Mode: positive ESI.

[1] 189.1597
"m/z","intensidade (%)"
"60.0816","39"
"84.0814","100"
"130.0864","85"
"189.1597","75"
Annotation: Composition C9H21N2O2+; not identified further. Class: Carboxylic acids and derivatives. Estimated probability 1.00. RT = 16.8 min Energy setting: 35.
Peak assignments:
60.0816 = C3H10N+
84.0814 = C5H10N+
130.0864 = C6H12NO2+ (loss of C3H9N)
189.1597 = C9H21N2O2+ (precursor)

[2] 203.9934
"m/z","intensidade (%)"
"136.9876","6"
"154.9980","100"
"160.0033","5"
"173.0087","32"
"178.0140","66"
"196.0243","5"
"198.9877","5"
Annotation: Not annotated. RT = 17.0 min Energy setting: 35.

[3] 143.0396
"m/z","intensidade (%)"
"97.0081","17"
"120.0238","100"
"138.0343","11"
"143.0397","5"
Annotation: Unknown. RT = 18.3 min Energy setting: 35.

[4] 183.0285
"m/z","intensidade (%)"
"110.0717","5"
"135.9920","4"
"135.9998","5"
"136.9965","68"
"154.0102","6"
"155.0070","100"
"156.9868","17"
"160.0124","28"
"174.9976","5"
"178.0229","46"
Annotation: No confident match or formula. RT = 19.6 min Energy setting: 35.

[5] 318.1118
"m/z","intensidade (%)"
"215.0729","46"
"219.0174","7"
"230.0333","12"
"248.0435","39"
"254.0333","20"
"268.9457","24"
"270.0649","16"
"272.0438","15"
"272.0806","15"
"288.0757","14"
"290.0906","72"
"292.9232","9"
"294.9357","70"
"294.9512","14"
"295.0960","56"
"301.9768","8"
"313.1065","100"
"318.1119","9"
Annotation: No annotation. RT = 19.7 min Energy setting: 35.

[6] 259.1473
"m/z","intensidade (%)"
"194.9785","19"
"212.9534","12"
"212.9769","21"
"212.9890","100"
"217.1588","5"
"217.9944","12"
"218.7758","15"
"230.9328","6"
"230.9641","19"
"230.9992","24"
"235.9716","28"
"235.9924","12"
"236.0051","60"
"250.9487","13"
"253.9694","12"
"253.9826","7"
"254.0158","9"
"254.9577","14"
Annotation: No annotation. RT = 21.9 min Energy setting: 35.

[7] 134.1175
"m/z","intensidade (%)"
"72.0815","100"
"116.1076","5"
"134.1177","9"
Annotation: Composition C6H16NO2+; not identified further. Estimated probability 0.99. RT = 23.5 min Energy setting: 35.
Peak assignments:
72.0815 = C4H10N+ (loss of C2H6O2)
116.1076 = C6H14NO+ (loss of H2O)
134.1177 = C6H16NO2+ (precursor)

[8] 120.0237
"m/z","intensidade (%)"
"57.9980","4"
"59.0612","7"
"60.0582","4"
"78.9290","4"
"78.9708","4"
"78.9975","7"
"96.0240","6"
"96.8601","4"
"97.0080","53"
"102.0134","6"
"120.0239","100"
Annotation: No annotation. RT = 24.5 min Energy setting: 35.

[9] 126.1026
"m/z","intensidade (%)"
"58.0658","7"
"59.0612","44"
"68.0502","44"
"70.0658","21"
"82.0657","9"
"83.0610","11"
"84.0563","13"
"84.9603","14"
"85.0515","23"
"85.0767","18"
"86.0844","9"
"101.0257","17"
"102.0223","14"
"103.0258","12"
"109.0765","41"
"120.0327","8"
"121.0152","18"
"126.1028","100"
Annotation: Composition C6H12N3+; not identified further. Estimated probability 1.00. RT = 24.5 min Energy setting: 35.
Peak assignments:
58.0658 = C3H8N+ (loss of C3H4N2)
59.0612 = C2H7N2+ (loss of C4H5N)
68.0502 = C4H6N+ (loss of C2H6N2)
70.0658 = C4H8N+ (loss of C2H4N2)
82.0657 = C5H8N+ (loss of CH4N2)
83.0610 = C4H7N2+ (loss of C2H5N)
84.0563 = C3H6N3+ (loss of C3H6)
85.0767 = C4H9N2+ (loss of C2H3N)
109.0765 = C6H9N2+ (loss of NH3)
126.1028 = C6H12N3+ (precursor)

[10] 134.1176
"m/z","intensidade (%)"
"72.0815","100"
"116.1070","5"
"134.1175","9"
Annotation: Composition C6H16NO2+; not identified further. Estimated probability 0.99. RT = 24.7 min Energy setting: 35.
Peak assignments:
72.0815 = C4H10N+ (loss of C2H6O2)
116.1070 = C6H14NO+ (loss of H2O)
134.1175 = C6H16NO2+ (precursor)

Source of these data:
Acquired on: Q Exactive
Preparation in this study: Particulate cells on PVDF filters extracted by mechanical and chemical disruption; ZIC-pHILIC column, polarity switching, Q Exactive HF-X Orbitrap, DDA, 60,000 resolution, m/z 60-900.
Sample metadata: method: HILIC positive mode DDA; material: standard mix of compounds in water; run type: standard; chromatography: HILIC; SeQuant ZIC- pHILIC (150 x 2.1mm,5um); sample source: Standards
Study: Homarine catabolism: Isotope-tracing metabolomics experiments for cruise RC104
